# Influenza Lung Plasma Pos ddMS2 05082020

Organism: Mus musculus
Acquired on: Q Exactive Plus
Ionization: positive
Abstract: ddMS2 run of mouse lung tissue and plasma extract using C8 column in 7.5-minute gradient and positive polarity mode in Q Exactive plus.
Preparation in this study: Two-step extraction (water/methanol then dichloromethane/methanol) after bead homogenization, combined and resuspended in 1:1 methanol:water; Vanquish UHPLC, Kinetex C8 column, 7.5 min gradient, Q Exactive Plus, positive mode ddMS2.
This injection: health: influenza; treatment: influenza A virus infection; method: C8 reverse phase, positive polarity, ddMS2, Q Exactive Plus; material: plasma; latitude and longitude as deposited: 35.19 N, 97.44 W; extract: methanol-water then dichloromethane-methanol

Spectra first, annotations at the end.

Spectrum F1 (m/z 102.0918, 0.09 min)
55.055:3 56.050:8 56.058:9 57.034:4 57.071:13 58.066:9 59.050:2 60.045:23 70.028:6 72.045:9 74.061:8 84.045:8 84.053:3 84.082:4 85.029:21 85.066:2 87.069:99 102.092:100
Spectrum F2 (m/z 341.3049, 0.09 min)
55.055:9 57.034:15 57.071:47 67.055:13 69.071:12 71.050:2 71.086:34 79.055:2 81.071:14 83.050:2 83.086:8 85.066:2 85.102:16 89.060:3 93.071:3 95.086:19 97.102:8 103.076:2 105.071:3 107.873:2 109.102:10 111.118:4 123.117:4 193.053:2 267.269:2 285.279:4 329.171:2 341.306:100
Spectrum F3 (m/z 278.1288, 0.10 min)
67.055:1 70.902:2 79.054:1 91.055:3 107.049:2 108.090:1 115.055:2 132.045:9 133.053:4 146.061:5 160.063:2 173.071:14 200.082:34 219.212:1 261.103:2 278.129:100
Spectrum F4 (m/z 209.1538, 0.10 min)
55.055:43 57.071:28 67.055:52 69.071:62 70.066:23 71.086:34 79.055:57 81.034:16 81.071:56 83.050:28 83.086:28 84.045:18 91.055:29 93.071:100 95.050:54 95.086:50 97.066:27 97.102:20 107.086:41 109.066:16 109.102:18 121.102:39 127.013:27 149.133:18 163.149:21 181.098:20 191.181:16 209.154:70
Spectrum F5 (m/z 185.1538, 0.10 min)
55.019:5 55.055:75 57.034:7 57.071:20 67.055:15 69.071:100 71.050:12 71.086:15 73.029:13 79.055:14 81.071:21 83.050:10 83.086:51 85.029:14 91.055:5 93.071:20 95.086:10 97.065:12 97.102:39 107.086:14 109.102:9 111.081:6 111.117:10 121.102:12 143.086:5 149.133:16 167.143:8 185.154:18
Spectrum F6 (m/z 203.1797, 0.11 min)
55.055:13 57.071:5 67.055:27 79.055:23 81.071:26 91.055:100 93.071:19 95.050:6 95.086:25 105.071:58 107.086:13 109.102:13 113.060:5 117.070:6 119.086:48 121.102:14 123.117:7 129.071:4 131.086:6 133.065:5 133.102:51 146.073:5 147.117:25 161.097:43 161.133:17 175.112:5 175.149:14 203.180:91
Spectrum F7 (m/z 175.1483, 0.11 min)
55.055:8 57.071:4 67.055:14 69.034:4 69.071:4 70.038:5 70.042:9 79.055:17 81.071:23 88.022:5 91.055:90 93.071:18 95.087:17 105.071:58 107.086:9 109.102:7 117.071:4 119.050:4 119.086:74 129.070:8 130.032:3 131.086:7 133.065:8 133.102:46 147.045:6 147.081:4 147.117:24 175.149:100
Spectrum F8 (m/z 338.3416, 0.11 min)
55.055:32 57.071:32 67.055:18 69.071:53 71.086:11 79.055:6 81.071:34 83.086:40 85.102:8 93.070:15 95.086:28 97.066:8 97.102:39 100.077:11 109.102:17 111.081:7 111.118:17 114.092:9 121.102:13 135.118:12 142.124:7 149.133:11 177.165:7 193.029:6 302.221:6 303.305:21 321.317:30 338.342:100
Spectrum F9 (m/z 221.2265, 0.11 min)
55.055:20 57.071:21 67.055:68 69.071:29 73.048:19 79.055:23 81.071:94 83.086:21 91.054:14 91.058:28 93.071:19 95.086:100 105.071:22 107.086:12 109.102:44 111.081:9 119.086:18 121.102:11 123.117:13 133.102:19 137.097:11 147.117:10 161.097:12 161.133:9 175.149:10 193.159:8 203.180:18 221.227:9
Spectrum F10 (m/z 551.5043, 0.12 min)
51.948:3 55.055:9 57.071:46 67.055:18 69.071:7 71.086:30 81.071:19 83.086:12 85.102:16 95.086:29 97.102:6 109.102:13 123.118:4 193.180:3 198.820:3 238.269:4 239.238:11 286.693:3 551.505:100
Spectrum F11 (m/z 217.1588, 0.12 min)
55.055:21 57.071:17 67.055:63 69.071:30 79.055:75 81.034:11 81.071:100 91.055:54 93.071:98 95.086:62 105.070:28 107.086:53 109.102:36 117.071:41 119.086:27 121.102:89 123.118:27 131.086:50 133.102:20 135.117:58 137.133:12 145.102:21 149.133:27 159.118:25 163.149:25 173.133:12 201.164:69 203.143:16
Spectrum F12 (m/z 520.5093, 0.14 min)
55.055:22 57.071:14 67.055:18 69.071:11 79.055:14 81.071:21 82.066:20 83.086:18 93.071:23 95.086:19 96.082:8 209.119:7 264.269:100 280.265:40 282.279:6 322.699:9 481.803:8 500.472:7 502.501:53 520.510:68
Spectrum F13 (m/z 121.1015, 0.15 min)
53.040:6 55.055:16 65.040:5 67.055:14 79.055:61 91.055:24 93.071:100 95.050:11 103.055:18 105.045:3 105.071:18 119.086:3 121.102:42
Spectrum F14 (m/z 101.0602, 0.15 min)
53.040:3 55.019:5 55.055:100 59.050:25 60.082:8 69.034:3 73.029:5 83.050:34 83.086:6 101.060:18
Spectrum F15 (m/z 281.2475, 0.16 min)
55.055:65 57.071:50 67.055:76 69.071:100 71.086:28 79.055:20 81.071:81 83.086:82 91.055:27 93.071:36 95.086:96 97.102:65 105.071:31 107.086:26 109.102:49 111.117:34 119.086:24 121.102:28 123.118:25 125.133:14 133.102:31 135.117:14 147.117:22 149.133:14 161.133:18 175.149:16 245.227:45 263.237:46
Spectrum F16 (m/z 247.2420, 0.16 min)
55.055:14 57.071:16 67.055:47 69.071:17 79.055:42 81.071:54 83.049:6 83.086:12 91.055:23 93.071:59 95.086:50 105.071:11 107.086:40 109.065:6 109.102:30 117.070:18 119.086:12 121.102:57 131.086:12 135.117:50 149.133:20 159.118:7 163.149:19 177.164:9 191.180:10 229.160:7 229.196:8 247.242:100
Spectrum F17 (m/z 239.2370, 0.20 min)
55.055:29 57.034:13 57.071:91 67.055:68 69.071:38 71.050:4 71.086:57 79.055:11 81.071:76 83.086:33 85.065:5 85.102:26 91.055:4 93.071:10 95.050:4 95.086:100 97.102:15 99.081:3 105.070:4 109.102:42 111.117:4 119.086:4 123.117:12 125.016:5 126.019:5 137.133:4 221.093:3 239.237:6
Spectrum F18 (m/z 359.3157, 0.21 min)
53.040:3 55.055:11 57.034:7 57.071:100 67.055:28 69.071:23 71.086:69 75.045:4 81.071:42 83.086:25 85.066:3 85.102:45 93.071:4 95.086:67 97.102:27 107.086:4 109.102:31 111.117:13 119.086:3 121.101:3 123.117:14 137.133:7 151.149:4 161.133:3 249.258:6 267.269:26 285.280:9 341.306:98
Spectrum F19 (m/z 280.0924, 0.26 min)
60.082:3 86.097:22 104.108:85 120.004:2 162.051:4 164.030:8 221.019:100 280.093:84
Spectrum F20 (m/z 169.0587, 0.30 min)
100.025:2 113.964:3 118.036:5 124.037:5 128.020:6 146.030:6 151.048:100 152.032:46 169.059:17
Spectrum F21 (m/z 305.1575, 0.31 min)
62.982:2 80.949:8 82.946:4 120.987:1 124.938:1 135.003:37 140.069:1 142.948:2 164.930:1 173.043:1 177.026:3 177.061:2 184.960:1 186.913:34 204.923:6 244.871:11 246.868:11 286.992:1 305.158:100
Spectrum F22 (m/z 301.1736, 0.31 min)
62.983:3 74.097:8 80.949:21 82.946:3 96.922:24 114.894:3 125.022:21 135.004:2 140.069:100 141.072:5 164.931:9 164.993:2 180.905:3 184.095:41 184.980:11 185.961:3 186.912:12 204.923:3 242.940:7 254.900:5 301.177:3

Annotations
F1 (102.0918): Composition C5H12NO+; not identified further.
F2 (341.3049): Fragments: 95.086 C7H11+, 85.102 C6H13+, 81.071 C6H9+, 71.086 C5H11+, 57.071 C4H9+, 57.034 C3H5O+. [M+H-H2O]+ of MG 18:0, C21H42O4.
F3 (278.1288): Tentative: Coelenteramine (C17H15N3O, [M+H]+), Nc1ncc(-c2ccc(O)cc2)nc1Cc1ccccc1, or a close isomer.
F4 (209.1538): The ion is best explained as C13H21O2+.
F5 (185.1538): Assigned ions: 97.102 C7H13+, 83.086 C6H11+, 69.071 C5H9+, 55.055 C4H7+. Ion C11H21O2+, likely [M+H]+ of C11H20O2; structure open.
F6 (203.1797): Main product ions: 133.102 C10H13+, 119.086 C9H11+, 105.071 C8H9+, 91.055 C7H7+. Composition C15H23+; not identified further.
F7 (175.1483): Composition C13H19+; not identified further.
F8 (338.3416): [M+H]+ of FA 22:1 amide, C22H43NO; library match, given at the level the spectrum supports. The chain is known only by its carbons and double bonds. Belongs to fatty acid amide.
F9 (221.2265): Composition C16H29+; not identified further.
F10 (551.5043): Fragment formulas: 95.086 C7H11+, 85.102 C6H13+, 81.071 C6H9+, 71.086 C5H11+, 67.055 C5H7+, 57.071 C4H9+. Composition C35H67O4+; not identified further. Likely class: Glycerolipids.
F11 (217.1588): Composition C15H21O+; not identified further.
F12 (520.5093): ceramide; Cer 18:1;O2/16:0; C34H67NO3; [M+H-H2O]+.
F13 (121.1015): Composition C9H13+; not identified further.
F14 (101.0602): Ion C5H9O2+, likely [M+H]+ of C5H8O2; structure open.
Candidates for C5H8O2 [M+H]+, with the chance of each: Acetylacetone, CC(=O)CC(C)=O (0.35) | 4-Oxopentanal, CC(=O)CCC=O (0.10) | Glutaraldehyde, O=CCCCC=O (0.09) | not listed (0.46)
F15 (281.2475): Composition C18H33O2+; not identified further. Likely class: Fatty Acyls.
F16 (247.2420): Composition C18H31+; not identified further.
F17 (239.2370): Fragments: 109.102 C8H13+, 95.086 C7H11+, 81.071 C6H9+, 71.086 C5H11+, 67.055 C5H7+, 57.071 C4H9+. Composition C16H31O+; not identified further. Likely class: Fatty Acyls.
F18 (359.3157): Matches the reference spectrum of MG 18:0: C21H42O4, ion [M+H]+. The spectrum gives chain length, not branching or attachment site. Class: monoacylglycerol.
F19 (280.0924): Glycero-3-phosphocholine, C[N+](C)(C)CCOP(=O)([O-])OCC(O)CO; C8H20NO6P, [M+Na]+. No standard was run. Likely class: Glycerophospholipids.
Candidates for C8H20NO6P [M+Na]+, with the chance of each: Glycero-3-phosphocholine, C[N+](C)(C)CCOP(=O)([O-])OCC(O)CO (0.98) | not listed (0.02)
F20 (169.0587): Glutamine, NC(=O)CCC(N)C(=O)O; C5H10N2O3, [M+Na]+. No standard was run. Likely class: Carboxylic acids and derivatives.
Candidates for C5H10N2O3 [M+Na]+, with the chance of each: Glutamine, NC(=O)CCC(N)C(=O)O (0.93) | not listed (0.07)
F21 (305.1575): No confident match or formula.
F22 (301.1736): No annotation.
